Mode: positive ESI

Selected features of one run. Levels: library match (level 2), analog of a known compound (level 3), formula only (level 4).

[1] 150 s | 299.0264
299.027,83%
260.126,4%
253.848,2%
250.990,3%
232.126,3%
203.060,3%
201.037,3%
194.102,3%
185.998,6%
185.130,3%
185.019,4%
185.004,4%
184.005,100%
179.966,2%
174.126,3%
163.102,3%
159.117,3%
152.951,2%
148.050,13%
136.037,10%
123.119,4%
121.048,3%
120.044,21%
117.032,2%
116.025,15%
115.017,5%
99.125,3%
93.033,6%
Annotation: C10H11N4O3S2+; most likely C10H10N4O3S2 as [M+H]+. No structure assigned. Likely class: Benzene and substituted derivatives. (p = 0.94).
Possible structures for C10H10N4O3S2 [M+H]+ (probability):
- Cc1nnc(NS(=O)(=O)c2ccc(NC=O)cc2)s1 (in silico) 0.22
- other 0.78
Annotated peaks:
- 93.033: C6H5O+
- 120.044: C7H6NO+
- 148.050: C7H6N3O+
- 184.005: C7H6NO3S+
- 185.998: C5H4N3O3S+
- 299.027: C10H11N4O3S2+ (precursor)

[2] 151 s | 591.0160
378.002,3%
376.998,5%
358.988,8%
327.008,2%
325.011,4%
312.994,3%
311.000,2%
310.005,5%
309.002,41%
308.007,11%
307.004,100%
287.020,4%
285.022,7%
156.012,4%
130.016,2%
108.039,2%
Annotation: Composition C20H18Cl2N8NaO4S2+; not identified further. Likely class: Benzene and substituted derivatives. (p = 0.97)

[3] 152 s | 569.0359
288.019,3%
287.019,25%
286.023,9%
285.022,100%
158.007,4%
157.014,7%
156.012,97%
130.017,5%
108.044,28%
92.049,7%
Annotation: Composition C20H19Cl2N8O4S2+; not identified further. Likely class: Benzene and substituted derivatives. (p = 1.00).
Annotated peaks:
- 92.049: C6H6N+
- 108.044: C6H6NO+
- 130.017: C4H5ClN3+
- 156.012: C6H6NO2S+

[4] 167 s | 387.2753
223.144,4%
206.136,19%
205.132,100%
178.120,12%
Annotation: Composition C20H36N4NaO2+; not identified further. (p = 0.98).
Annotated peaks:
- 178.120: C9H17NNaO+
- 205.132: C10H18N2NaO+
- 223.144: C12H19N2O2+

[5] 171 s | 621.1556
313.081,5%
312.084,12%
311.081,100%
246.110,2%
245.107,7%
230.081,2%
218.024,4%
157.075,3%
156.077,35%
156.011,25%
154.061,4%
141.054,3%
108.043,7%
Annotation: Composition C24H29N8O8S2+; not identified further. Likely class: Benzene and substituted derivatives. (p = 0.98).
Annotated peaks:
- 156.011: C6H6NO2S+
- 156.077: C6H10N3O2+

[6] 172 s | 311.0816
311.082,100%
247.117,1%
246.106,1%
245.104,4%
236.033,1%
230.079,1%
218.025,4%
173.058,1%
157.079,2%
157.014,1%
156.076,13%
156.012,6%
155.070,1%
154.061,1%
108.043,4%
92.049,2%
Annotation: Level 2: Sulfadimethoxine | C12H14N4O4S | [M+H]+ | COc1cc(NS(=O)(=O)c2ccc(N)cc2)nc(OC)n1 The isomer Sulfadoxine (COc1ncnc(NS(=O)(=O)c2ccc(N)cc2)c1OC) fits about as well. Class: Benzenoids / Benzene and substituted derivatives.
Annotated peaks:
- 92.049: C6H6N+
- 108.043: C6H6NO+
- 154.061: C6H8N3O2+
- 155.070: C8H11O3+
- 156.012: C6H6NO2S+
- 156.076: C6H10N3O2+
- 218.025: C9H6N4OS+•
- 245.104: C12H13N4O2+ (H2O2S lost)
- 247.117: C12H15N4O2+ (O2S lost)
- 311.082: C12H15N4O4S+ (precursor)

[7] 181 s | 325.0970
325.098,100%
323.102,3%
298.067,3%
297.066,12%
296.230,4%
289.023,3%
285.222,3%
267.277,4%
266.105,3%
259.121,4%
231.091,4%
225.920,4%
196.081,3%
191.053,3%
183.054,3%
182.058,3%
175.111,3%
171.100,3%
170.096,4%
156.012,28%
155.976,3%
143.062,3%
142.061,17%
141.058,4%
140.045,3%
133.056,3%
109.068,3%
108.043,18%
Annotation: C13H17N4O4S+; most likely C13H16N4O4S as [M+H]+. No structure assigned. Likely class: Benzene and substituted derivatives. (p = 0.96).
Annotated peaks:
- 140.045: C5H6N3O2+
- 141.058: C10H7N+•
- 142.061: C5H8N3O2+
- 156.012: C6H6NO2S+
- 170.096: C12H12N+
- 191.053: C11H11OS+
- 297.066: C11H13N4O4S+ (C2H4 lost)
- 325.098: C13H17N4O4S+ (precursor)

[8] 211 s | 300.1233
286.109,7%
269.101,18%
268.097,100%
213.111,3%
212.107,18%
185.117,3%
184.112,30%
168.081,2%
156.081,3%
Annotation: C17H18NO4+; most likely C17H17NO4 as [M+H]+. No structure assigned. Likely class: Coumarins and derivatives. (p = 0.99).
Possible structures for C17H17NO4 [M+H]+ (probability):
- COC(=O)c1cc2cc3c4c(c2oc1=O)CCCN4CCC3 (in silico) 0.20
- other 0.80
Annotated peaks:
- 184.112: C13H14N+
- 212.107: C14H14NO+ (C3H4O3 lost)
- 268.097: C16H14NO3+ (CH4O lost)
- 286.109: C16H16NO4+ (CH2 lost)

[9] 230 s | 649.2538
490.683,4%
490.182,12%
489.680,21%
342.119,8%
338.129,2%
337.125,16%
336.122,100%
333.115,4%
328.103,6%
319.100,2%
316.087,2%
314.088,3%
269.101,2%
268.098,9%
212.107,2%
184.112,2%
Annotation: Composition C36H38N2NaO8+; not identified further. (p = 0.91).
Annotated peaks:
- 268.098: C16H14NO3+
- 328.103: C14H18NO8+
- 342.119: C15H20NO8+
